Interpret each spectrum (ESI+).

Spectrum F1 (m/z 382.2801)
57.0342	10	C3H5O+
59.0498	100	C3H7O+
69.0705	2
74.0970	17
75.0446	2
87.0810	1
97.0651	6	C6H9O+
99.0809	2
101.0965	2
115.0756	28	C6H11O2+
117.0912	24	C6H13O2+
131.0708	3
175.1325	4
215.0853	3
Annotation: Likely formula C18H36O7 ([M+NH4]+, ion C18H40NO7+). Retention 335 s.

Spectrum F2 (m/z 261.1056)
61.0240	1
138.0374	3
154.0321	15	C7H8NOS+
211.1229	4
212.1308	7
229.0793	3
243.0949	2
244.1029	100	C14H16N2S+•
261.1056	17	C14H17N2OS+ precursor
Annotation: Tentative composition C14H17N2OS+. Retention 336 s.
Ranked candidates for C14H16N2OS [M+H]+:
39% 4-(4-amino-3-methylphenyl)sulfinyl-2-methylaniline, Cc1cc(S(=O)c2ccc(N)c(C)c2)ccc1N
11% N-methyl-4-[4-(methylamino)phenyl]sulfinylaniline, CNc1ccc(S(=O)c2ccc(NC)cc2)cc1
5% 4-(4-amino-2-methylphenyl)sulfinyl-3-methylaniline, Cc1cc(N)ccc1S(=O)c1ccc(N)cc1C
45% not listed

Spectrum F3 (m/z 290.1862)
69.0705	27	C5H9+
70.0659	1
72.0450	18	C3H6NO+
84.0813	2
112.0760	100	C6H10NO+
125.1075	24	C7H13N2+
134.0601	2
177.1022	29	C10H13N2O+
205.0972	81	C11H13N2O2+ loss of C5H11N
245.1284	28	C14H17N2O2+ loss of C2H7N
290.1862	34	C16H24N3O2+ precursor
Annotation: Precursor ion composition C16H24N3O2+; no structure assigned. Retention 337 s.

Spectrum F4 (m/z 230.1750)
69.0705	3
72.0450	36	C3H6NO+
83.0861	4
93.0703	2
97.1016	2
114.0916	7	C6H12NO+
121.1014	14	C9H13+
128.1071	4	C7H14NO+
139.1118	2
148.0394	7
149.0962	4
184.1696	35	C11H22NO+ loss of CH2O2
194.1538	3
212.1644	100	C12H22NO2+ loss of H2O
Annotation: Likely formula C12H23NO3 ([M+H]+, ion C12H24NO3+). Retention 337 s.
Ranked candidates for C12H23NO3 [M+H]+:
20% 10-(dimethylamino)-10-oxodecanoic acid, CN(C)C(=O)CCCCCCCCC(=O)O (in silico)
80% not listed

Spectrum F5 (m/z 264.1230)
69.0704	3
72.0450	1
84.9601	3
86.0970	7	C5H12N+
102.0553	2
112.0759	10	C6H10NO+
151.0390	100	C8H7O3+
220.0427	2
246.0575	2
247.1027	4
Annotation: Ion formula C14H18NO4+; adduct and structure open. Retention 339 s.

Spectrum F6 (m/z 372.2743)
72.0450	28	C3H6NO+
74.0970	22	C4H12N+
81.0705	11	C6H9+
109.0651	100	C7H9O+
114.0916	9	C6H12NO+
123.0805	22	C8H11O+
149.0961	9	C10H13O+
184.1696	10	C11H22NO+
210.1853	28	C13H24NO+
240.1959	11	C14H26NO2+
291.1955	14	C18H27O3+ loss of C2H11NO2
318.2427	20	C20H32NO2+ loss of 3 H2O
336.2533	17	C20H34NO3+ loss of 2 H2O
372.2750	18	C20H38NO5+ precursor
Annotation: Ion formula C20H38NO5+; adduct and structure open. Retention 339 s.

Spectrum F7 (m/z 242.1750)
56.0395	1
69.0705	4
83.0861	2
84.0813	10	C5H10N+
86.0969	96	C5H12N+
111.0807	11	C7H11O+
112.0759	16	C6H10NO+
139.0753	21	C8H11O2+
196.1695	29	C12H22NO+ loss of CH2O2
224.1643	100	C13H22NO2+ loss of H2O
227.1307	2
242.1755	9	C13H24NO3+ precursor
Annotation: Likely formula C13H23NO3 ([M+H]+, ion C13H24NO3+). Retention 339 s.
Ranked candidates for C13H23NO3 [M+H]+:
19% O=C(O)CCCCCCC(=O)N1CCCCC1 (in silico)
81% not listed

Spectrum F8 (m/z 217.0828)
69.0704	2
84.0812	1
88.0220	29	C3H6NS+
128.0530	95	C6H10NS+ loss of C3H7NS
131.9937	34	C4H6NS2+ loss of C5H11N
172.0249	100	C7H10NS2+ loss of C2H7N
217.0828	60	C9H17N2S2+ precursor
Annotation: Likely formula C9H16N2S2 ([M+H]+, ion C9H17N2S2+). Retention 340 s.
Ranked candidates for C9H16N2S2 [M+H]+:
10% CN(C)C(=S)C(=S)N1CCCCC1 (in silico)
90% not listed

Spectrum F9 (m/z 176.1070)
104.0499	1
118.0655	1
119.0731	2
131.0732	1
132.0809	3	C9H10N+ loss of C2H4O
133.0891	1
134.0965	42	C9H12N+ loss of C2H2O
145.0647	1
146.0965	6	C10H12N+ loss of CH2O
148.1115	1
158.0964	21	C11H12N+ loss of H2O
161.0833	1
176.1070	100	C11H14NO+ precursor
Annotation: Likely formula C11H13NO ([M+H]+, ion C11H14NO+). Retention 340 s.

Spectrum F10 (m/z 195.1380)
67.0549	8	C5H7+
72.0451	6
81.0705	5	C6H9+
89.0601	4
93.0704	8	C7H9+
95.0496	37	C6H7O+
95.0860	5	C7H11+
107.0858	6	C8H11+ loss of C4H8O2
121.1016	5	C9H13+ loss of C3H6O2
123.0443	100	C7H7O2+ loss of C5H12
135.1171	10	C10H15+ loss of C2H4O2
137.0962	4
177.1275	7	C12H17O+ loss of H2O
195.1390	4	C12H19O2+ precursor
Annotation: Likely formula C12H18O2 ([M+H]+, ion C12H19O2+). Retention 340 s.

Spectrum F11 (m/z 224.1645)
69.0705	8	C5H9+
72.0450	100	C3H6NO+
73.0483	38
83.0861	3
84.0813	8	C5H10N+
86.0970	69	C5H12N+
111.0807	10	C7H11O+
112.0760	19	C6H10NO+
139.0754	13	C8H11O2+ loss of C5H11N
152.0705	1
196.1696	20	C12H22NO+ loss of CO
206.1537	1
218.0637	1
224.1645	28	C13H22NO2+ precursor
Annotation: Ion formula C13H22NO2+; adduct and structure open. Retention 341 s.
Ranked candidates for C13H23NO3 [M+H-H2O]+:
17% O=C(O)CCCCCCC(=O)N1CCCCC1 (in silico)
83% not listed

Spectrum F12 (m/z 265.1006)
98.0602	1
106.0655	17	C7H8N+
108.0811	11	C7H10N+
130.0323	11	C5H8NOS+
134.0601	100	C8H8NO+
158.0271	23	C6H8NO2S+
265.1009	4	C13H17N2O2S+ precursor
Annotation: Likely formula C13H16N2O2S ([M+H]+, ion C13H17N2O2S+). Retention 343 s.

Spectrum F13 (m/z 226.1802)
72.0450	11	C3H6NO+
74.0970	4	C4H12N+
86.0969	100	C5H12N+
95.0860	20	C7H11+
123.0807	2
141.0910	2
153.0785	4
226.1802	31	C13H24NO2+ precursor
Annotation: Likely formula C13H23NO2 ([M+H]+, ion C13H24NO2+). Retention 344 s.

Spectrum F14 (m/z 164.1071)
71.0497	7	C4H7O+ loss of C6H7N
94.0655	100	C6H8N+ loss of C4H6O
108.0811	15	C7H10N+ loss of C3H4O
164.1069	52	C10H14NO+ precursor
Annotation: Likely formula C10H13NO ([M+H]+, ion C10H14NO+). Retention 344 s.

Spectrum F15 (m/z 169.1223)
57.0454	5
67.0548	9	C5H7+
71.0497	44	C4H7O+ loss of C6H10O
71.0861	54	C5H11+ loss of C5H6O2
81.0704	30	C6H9+ loss of C4H8O2
83.0861	7	C6H11+ loss of C4H6O2
85.0289	21	C4H5O2+ loss of C6H12
99.0808	44	C6H11O+ loss of C4H6O
109.0650	20	C7H9O+ loss of C3H8O
109.1014	7	C8H13+ loss of C2H4O2
123.0805	11	C8H11O+ loss of C2H6O
123.1170	6	C9H15+ loss of CH2O2
141.1273	100	C9H17O+ loss of CO
169.1223	11	C10H17O2+ precursor
Annotation: Ion formula C10H17O2+; adduct and structure open. Retention 344 s.

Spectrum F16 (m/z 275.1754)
69.0705	6	C5H9+
72.0450	7	C3H6NO+
96.0812	11	C6H10N+
97.0650	5	C6H9O+
114.0916	12	C6H12NO+
124.0755	9	C7H10NO+
125.0599	43	C7H9O2+
134.0963	15	C9H12N+
142.0862	22	C7H12NO2+
143.0703	13
160.0757	100	C10H10NO+
212.1428	5
258.1487	38	C16H20NO2+ loss of NH3
275.1761	23	C16H23N2O2+ precursor
Annotation: Ion formula C16H23N2O2+; adduct and structure open. Retention 345 s.

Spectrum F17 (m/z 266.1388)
69.0704	8	C5H9+
84.0813	47	C5H10N+
86.0971	6	C5H12N+
112.0761	15	C6H10NO+
135.0442	16	C8H7O2+
135.0638	5
163.0388	8	C9H7O3+
182.9746	5
183.0653	15	C9H11O4+ loss of C5H9N
230.1182	5	C14H16NO2+ loss of 2 H2O
243.0920	8
248.1283	100	C14H18NO3+ loss of H2O
261.1007	12
266.1400	22	C14H20NO4+ precursor
Annotation: Ion formula C14H20NO4+; adduct and structure open. Retention 345 s.

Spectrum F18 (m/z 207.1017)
91.0546	14	C7H7+
93.0703	20	C7H9+
99.0080	21	C4H3O3+
105.0702	18	C8H9+
107.0494	17	C7H7O+
109.0287	31	C6H5O2+ loss of C6H10O
109.1016	12	C8H13+ loss of C4H2O3
133.1013	14	C10H13+ loss of C2H2O3
143.0855	16	C11H11+ loss of CH2O2 + H2O
147.0441	43	C9H7O2+ loss of C3H8O
151.0393	93	C8H7O3+ loss of C4H8
161.0960	38	C11H13O+ loss of CH2O2
189.0910	100	C12H13O2+ loss of H2O
207.1012	29	C12H15O3+ precursor
Annotation: Ion formula C12H15O3+; adduct and structure open. Retention 346 s.

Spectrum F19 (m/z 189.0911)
58.0658	22
91.0548	19	C7H7+ loss of C5H6O2
93.0704	17	C7H9+ loss of C5H4O2
105.0702	25	C8H9+ loss of C4H4O2
109.0288	21	C6H5O2+ loss of C6H8
119.0855	13	C9H11+ loss of C3H2O2
128.0619	13	C10H8+•
133.1013	19	C10H13+ loss of C2O2
134.0364	32	C8H6O2+•
143.0854	22	C11H11+ loss of CH2O2
147.0441	26	C9H7O2+ loss of C3H6
161.0959	36	C11H13O+ loss of CO
171.0806	15	C12H11O+ loss of H2O
189.0905	100	C12H13O2+ precursor
Annotation: Ion formula C12H13O2+; adduct and structure open. Retention 346 s.

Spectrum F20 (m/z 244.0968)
132.0808	3
156.0809	5	C11H10N+ loss of C3H4O3
160.0755	2
172.0757	2
183.0679	4
184.0758	11	C12H10NO+ loss of C2H4O2
185.0837	3
198.0913	4
201.0784	44	C12H11NO2+•
212.0705	12	C13H10NO2+ loss of CH4O
213.0784	7
216.1019	100	C13H14NO2+ loss of CO
226.0864	6	C14H12NO2+ loss of H2O
244.0968	86	C14H14NO3+ precursor
Annotation: Likely formula C14H13NO3 ([M+H]+, ion C14H14NO3+). Retention 346 s.

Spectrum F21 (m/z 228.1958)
57.0705	5	C4H9+
60.0450	13	C2H6NO+
69.0704	15	C5H9+
72.0450	4
86.0969	100	C5H12N+
112.0760	40	C6H10NO+
186.0915	17
200.1071	13
210.0912	4
210.1516	6
210.1851	54	C13H24NO+ loss of H2O
213.0786	4
219.0972	5
228.1960	61	C13H26NO2+ precursor
Annotation: Likely formula C13H25NO2 ([M+H]+, ion C13H26NO2+). Retention 346 s.

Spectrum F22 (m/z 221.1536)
67.0549	4
81.0704	6	C6H9+
93.0703	4	C7H9+
95.0860	8	C7H11+
105.0702	5	C8H9+
107.0859	3
109.1015	5	C8H13+
119.0857	7	C9H11+
123.0806	13	C8H11O+ loss of C6H10O
133.1012	5	C10H13+ loss of C4H8O2
137.0961	4
161.1325	9	C12H17+ loss of C2H4O2
193.1587	100	C13H21O+ loss of CO
221.1536	21	C14H21O2+ precursor
Annotation: Ion formula C14H21O2+; adduct and structure open. Retention 347 s.

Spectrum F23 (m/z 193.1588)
79.0549	12	C6H7+
91.0547	23	C7H7+
93.0704	14	C7H9+
95.0860	14	C7H11+ loss of C6H10O
105.0703	35	C8H9+ loss of C5H12O
107.0859	14	C8H11+ loss of C5H10O
119.0858	30	C9H11+ loss of C4H10O
123.0805	16	C8H11O+ loss of C5H10
133.1013	100	C10H13+ loss of C3H8O
147.1169	45	C11H15+ loss of C2H6O
151.1117	15	C10H15O+ loss of C3H6
152.0165	88
175.1120	23
193.1587	73	C13H21O+ precursor
Annotation: Ion formula C13H21O+; adduct and structure open. Possibly an in-source product of F22. Retention 349 s.

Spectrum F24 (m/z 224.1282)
55.0549	6	C4H7+
106.0655	18	C7H8N+
134.0601	100	C8H8NO+ loss of C4H10O2
150.0372	9
152.0706	55	C8H10NO2+ loss of C4H8O
206.1176	4
Annotation: Ion formula C12H18NO3+; adduct and structure open. Retention 349 s.

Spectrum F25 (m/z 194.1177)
72.0450	16	C3H6NO+
91.0547	1
93.0703	4
121.0650	2
134.0600	1
134.1046	1
137.0836	3
138.0914	1
149.0597	100	C9H9O2+ loss of C2H7N
194.1175	19	C11H16NO2+ precursor
Annotation: Likely formula C11H15NO2 ([M+H]+, ion C11H16NO2+). Retention 350 s.

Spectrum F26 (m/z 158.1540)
55.9351	3
57.0706	12	C4H9+
74.0606	3	C3H8NO+ loss of C6H12
74.0970	6	C4H12N+ loss of C5H8O
84.0813	2
85.0653	5	C5H9O+ loss of C4H11N
97.0081	2
102.0917	53	C5H12NO+ loss of C4H8
106.9923	1
125.0027	4
128.9510	2
146.9613	2
153.9561	1
158.1539	100	C9H20NO+ precursor
Annotation: Likely formula C9H19NO ([M+H]+, ion C9H20NO+). Retention 350 s.

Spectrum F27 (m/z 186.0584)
53.0393	20	C4H5+
55.0186	1
69.0706	2
77.0392	9	C6H5+
81.0341	3
86.0970	11	C5H12N+ loss of C3O2S
87.1002	9
95.0496	63	C6H7O+ loss of C2H5NOS
105.0451	29
112.0760	4	C6H10NO+ loss of C2H2OS
113.0795	5
141.0005	100	C6H5O2S+ loss of C2H7N
186.0584	44	C8H12NO2S+ precursor
Annotation: Likely formula C8H11NO2S ([M+H]+, ion C8H12NO2S+). Class: Benzene and substituted derivatives. Retention 352 s.
Ranked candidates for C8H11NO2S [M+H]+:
17% N,N-dimethylbenzenesulfonamide, CN(C)S(=O)(=O)c1ccccc1
4% N-ethylbenzenesulfonamide, CCNS(=O)(=O)c1ccccc1
79% not listed

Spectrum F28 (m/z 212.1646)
67.0549	1
71.0498	3
81.0704	8	C6H9+
85.0290	8	C4H5O2+
86.0969	100	C5H12N+
99.0808	3
109.0651	5	C7H9O+
127.0755	60	C7H11O2+ loss of C5H11N
152.1151	2
184.0773	3
197.1072	7
212.1645	14	C12H22NO2+ precursor
Annotation: Ion formula C12H22NO2+; adduct and structure open. Retention 352 s.

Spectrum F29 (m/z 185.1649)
57.0706	1
69.0705	12	C5H9+
86.0969	100	C5H12N+ loss of C5H9NO
112.0760	50	C6H10NO+ loss of C4H11N
185.1648	25	C10H21N2O+ precursor
Annotation: Ion formula C10H21N2O+; adduct and structure open. Retention 353 s.

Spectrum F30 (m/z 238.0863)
69.0341	1
69.0705	1
86.0970	2
95.0497	1	C6H7O+
105.0338	2	C7H5O+
106.0655	3	C7H8N+
112.0761	3
133.0285	24	C8H5O2+
134.0602	18	C8H8NO+
152.0706	10
192.1472	1
220.0757	2	C15H10NO+ loss of H2O
223.0624	2
238.0862	100	C15H12NO2+ precursor
Annotation: Ion formula C15H12NO2+; adduct and structure open. Retention 354 s.

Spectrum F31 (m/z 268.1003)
67.0549	3
69.0705	13	C5H9+
74.0971	5	C4H12N+
81.0706	4	C6H9+
95.0860	4	C7H11+
107.0859	3
109.1016	3
112.0760	23	C6H10NO+
121.1016	3
137.0054	4
161.0956	4	C11H13O+
183.0111	100	C8H7O3S+ loss of C5H11N
208.0791	7	C11H14NOS+ loss of C2H4O2
268.1000	56	C13H18NO3S+ precursor
Annotation: Likely formula C13H17NO3S ([M+H]+, ion C13H18NO3S+). Retention 354 s.

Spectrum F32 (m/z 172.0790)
67.0549	1
69.0705	3	C5H9+
84.0813	46	C5H10N+ loss of C3H4OS
86.0970	2	C5H12N+ loss of C3H2OS
96.0812	5	C6H10N+ loss of C2H4OS
109.1014	2
128.0526	2
128.1072	6	C7H14NO+ loss of CS
129.0609	2
130.0686	42	C6H12NS+ loss of C2H2O
138.0915	2
148.9772	4
154.0687	3	C8H12NS+ loss of H2O
172.0790	100	C8H14NOS+ precursor
Annotation: Ion formula C8H14NOS+; adduct and structure open. Retention 355 s.

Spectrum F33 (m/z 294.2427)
67.0550	77	C5H7+
69.0704	52	C5H9+
71.0862	47	C5H11+
74.0971	100
79.0549	43	C6H7+
81.0704	84	C6H9+
85.1016	59	C6H13+
93.0704	70	C7H9+
95.0860	89	C7H11+
107.0860	63	C8H11+
113.0964	51	C7H13O+
121.1016	51	C9H13+
135.1169	43	C10H15+
277.2164	86	C18H29O2+ loss of NH3
Annotation: Ion formula C18H32NO2+; adduct and structure open. Retention 355 s.

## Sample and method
Acquired on: Q Exactive HF
Study design: Exo-metabolomics of culture supernatant from iron oxidizing bacteria, compared with medium blanks. Supernatants were solid phase extracted and analysed by untargeted LC-MS/MS.
Preparation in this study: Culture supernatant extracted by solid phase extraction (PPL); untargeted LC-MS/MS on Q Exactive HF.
Sample metadata: material: culture supernatant; extract: solid phase extraction (PPL)
Study: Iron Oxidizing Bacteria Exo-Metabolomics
